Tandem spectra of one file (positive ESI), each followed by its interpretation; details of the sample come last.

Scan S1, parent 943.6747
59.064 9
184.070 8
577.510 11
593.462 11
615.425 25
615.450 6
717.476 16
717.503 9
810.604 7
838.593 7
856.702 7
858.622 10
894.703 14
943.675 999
No confident match or formula. tR 9.5 min.

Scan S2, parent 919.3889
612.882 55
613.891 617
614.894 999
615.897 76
Unassigned. tR 10.3 min.

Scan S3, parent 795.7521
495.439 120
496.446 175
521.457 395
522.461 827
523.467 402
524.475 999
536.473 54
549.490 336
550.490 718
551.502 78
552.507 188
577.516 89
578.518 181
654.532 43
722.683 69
Not annotated. tR 10.1 min.

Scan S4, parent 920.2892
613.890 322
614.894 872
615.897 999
Not annotated. tR 10.5 min.

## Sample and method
Sample origin: Mus musculus
Study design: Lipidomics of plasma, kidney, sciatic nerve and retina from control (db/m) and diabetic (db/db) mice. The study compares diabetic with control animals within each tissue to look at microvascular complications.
Genotype: db/db
Enos background: +/+
Material: retina
Health: diabetic
Dataset: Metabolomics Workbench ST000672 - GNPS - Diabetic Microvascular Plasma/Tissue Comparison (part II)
